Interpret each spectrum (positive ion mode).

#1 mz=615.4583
[319.2228, 100] [C18H32NaO3+]  [320.2204, 13]
Result: Ion formula C36H64NaO6+; adduct and structure open. Likely class: Fatty Acyls. Estimated probability 0.96. Retention 381 s.

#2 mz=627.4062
[83.0863, 4]  [89.0602, 5] [C4H9O2+]  [95.0872, 5] [C7H11+]  [97.1011, 6] [C7H13+]  [98.1059, 4]  [139.0743, 4]
[179.1876, 4]  [199.1150, 4]  [199.1749, 4]  [269.2173, 4]  [277.1776, 4]  [299.2542, 5]
[312.2657, 4]  [321.2339, 5]  [325.1983, 100]  [326.1178, 6]  [326.1987, 19]  [327.1550, 5]
[327.1906, 5]  [333.2793, 4]  [337.0904, 11]  [338.1278, 4]  [341.3103, 5]  [344.3518, 4]
[383.3497, 5] [C24H47O3+]  [387.1725, 5]  [427.3482, 13]  [428.3624, 5]  [445.2149, 4]  [445.3580, 37]
[446.3466, 9]  [446.3829, 11]  [463.3752, 13]  [464.3826, 5]  [613.3698, 4]  [625.3684, 4]
Result: C32H60NaO10+; most likely C16H30O5 as [2M+Na]+. No structure assigned. Likely class: Fatty Acyls. Another ion of the same compound would help confirm this. Estimated probability 0.92. Retention 405 s.

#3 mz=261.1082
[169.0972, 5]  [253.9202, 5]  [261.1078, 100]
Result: C13H18NaO4+; most likely C13H18O4 as [M+Na]+. No structure assigned. Likely class: Benzene and substituted derivatives. Another ion of the same compound would help confirm this. Estimated probability 0.91. Retention 427 s.

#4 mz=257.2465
[83.0740, 1]  [85.1044, 1]  [89.0595, 4]  [95.0702, 1]  [97.1029, 1] [C7H13+]  [101.0604, 1] [C5H9O2+]
[103.0747, 6] [C5H11O2+]  [109.0986, 2]  [113.1377, 1]  [117.0735, 1]  [117.0927, 3] [C6H13O2+]  [121.0797, 1]
[121.1038, 1]  [123.0802, 1]  [123.1113, 1]  [125.0960, 2] [C8H13O+]  [131.1045, 1]  [135.1096, 1]
[145.1189, 1]  [149.1252, 1]  [159.1418, 1]  [163.1528, 1]  [164.1403, 1]  [167.0642, 1]
[173.1552, 2] [C10H21O2+ loss of C6H12]  [177.1638, 1] [C13H21+ loss of C3H12O2]  [187.1676, 1] [C11H23O2+ loss of C5H10]  [200.0857, 1]  [201.1803, 3]  [205.1740, 1]
[219.2134, 1]  [237.2125, 1]  [237.2316, 1]  [239.2377, 1] [C16H31O+ loss of H2O]  [253.9182, 1]  [257.2468, 100] [C16H33O2+ (precursor)]
Result: Ion formula C16H33O2+; adduct and structure open. Estimated probability 0.99. Retention 458 s.
Candidates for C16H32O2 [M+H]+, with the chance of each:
- Methyl pentadecanoate, CCCCCCCCCCCCCCC(=O)OC (31%)
- Palmitic acid, CCCCCCCCCCCCCCCC(=O)O (4%)
- Ethyl myristate, CCCCCCCCCCCCCC(=O)OCC (3%)
- none of these (62%)

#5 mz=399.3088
[80.0599, 4]  [83.0830, 3]  [95.0840, 14] [C7H11+]  [97.0644, 50] [C6H9O+]  [97.0978, 4]  [98.0699, 4]
[109.1059, 5]  [115.0782, 8]  [123.1185, 5] [C9H15+]  [125.0580, 62] [C7H9O2+]  [126.0671, 4]  [127.0760, 4] [C7H11O2+]
[131.0703, 3]  [143.0323, 7] [C6H7O4+]  [143.0708, 100] [C7H11O3+]  [144.0724, 9]  [157.1026, 5] [C12H13+]  [159.0754, 3]
[161.0779, 6]  [175.1530, 3]  [183.1036, 4]  [191.1688, 4]  [207.1684, 4]  [239.2392, 39] [C16H31O+]
[240.2189, 3]  [257.2552, 5]  [380.3353, 3]  [381.2433, 7]  [381.3001, 42] [C23H41O4+ loss of H2O]  [382.2996, 13]
[397.2922, 6]  [397.3494, 3]  [399.3076, 58] [C23H43O5+ (precursor)]
Result: C23H43O5+; most likely C23H42O5 as [M+H]+. No structure assigned. Estimated probability 0.83. Retention 462 s.

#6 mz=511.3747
[95.0883, 11]  [107.0871, 10] [C8H11+]  [109.1037, 20]  [119.0826, 17]  [121.1027, 15] [C9H13+]  [123.1184, 16] [C9H15+]
[147.1171, 15] [C11H15+]  [149.1261, 11]  [163.1478, 10] [C12H19+]  [173.1345, 21] [C13H17+]  [175.1490, 65] [C13H19+]  [177.1631, 27] [C13H21+]
[185.1366, 12]  [187.1497, 37] [C14H19+]  [189.1657, 74] [C14H21+]  [191.1776, 48] [C14H23+]  [192.1850, 16]  [199.1494, 10] [C15H19+]
[201.1655, 66] [C15H21+]  [203.1779, 65] [C15H23+]  [205.2030, 11]  [215.1783, 18] [C16H23+]  [217.1959, 16] [C16H25+]  [219.1398, 13] [C14H19O2+]
[247.1721, 23] [C16H23O2+]  [248.1812, 10]  [249.1830, 26] [C16H25O2+]  [261.1868, 31] [C17H25O2+]  [263.1990, 53] [C17H27O2+]  [275.1877, 10]
[391.3343, 16] [C29H43+]  [392.3374, 23]  [451.3551, 100] [C31H47O2+ loss of C2H4O2]  [452.3618, 33]  [453.3666, 22]  [509.3623, 26]
Result: Ion formula C33H51O4+; adduct and structure open. Likely class: Prenol lipids. Estimated probability 1.00. Retention 482 s.

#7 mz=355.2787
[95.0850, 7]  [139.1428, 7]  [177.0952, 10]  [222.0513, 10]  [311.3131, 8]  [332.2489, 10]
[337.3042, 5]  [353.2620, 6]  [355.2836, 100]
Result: Unknown. Retention 509 s.

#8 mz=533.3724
[99.0406, 4]  [100.0426, 5]  [177.1367, 4]  [191.1484, 4]  [209.1499, 5]  [211.0960, 6] [C12H11N4+]
[215.1156, 5]  [237.1539, 5] [C9H19F2N4O+]  [249.1376, 4]  [250.1103, 4]  [251.1279, 10]  [251.1676, 6]
[263.0845, 4]  [275.1179, 19] [C18H15N2O+]  [276.1084, 3] [C13H12F2N5+]  [276.1313, 6] [C15H16F2N3+]  [277.1389, 4]  [291.1603, 5]
[313.2321, 4]  [317.2158, 6]  [318.1888, 3]  [331.1866, 5] [C21H25F2O+]  [353.2112, 3] [C18H27F2N4O+]  [393.2765, 7] [C20H34FN6O+]
[399.2803, 4] [C25H36FN2O+]  [461.8806, 3]  [491.3444, 4]  [495.3943, 3]  [496.4037, 4]  [517.3945, 3]
[518.4265, 3]  [530.9720, 4]  [531.2576, 3]  [531.3148, 5]  [531.3607, 29]  [533.3788, 100] [C29H47F2N6O+ (precursor)]
Result: C29H47F2N6O+ fits the precursor and fragments; [M+H]+ of C29H46F2N6O. Structure not assigned. Retention 516 s.

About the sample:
Organism: Homo sapiens
Mass spectrometer: maXis
Study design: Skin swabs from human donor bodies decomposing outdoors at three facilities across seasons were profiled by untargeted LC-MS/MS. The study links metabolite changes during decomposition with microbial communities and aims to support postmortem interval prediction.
Material: skin swab
Extract: 80% methanol
Clinical group: deceased
Method: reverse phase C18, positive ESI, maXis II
Treatment: decomposition of donor body outdoors
Study: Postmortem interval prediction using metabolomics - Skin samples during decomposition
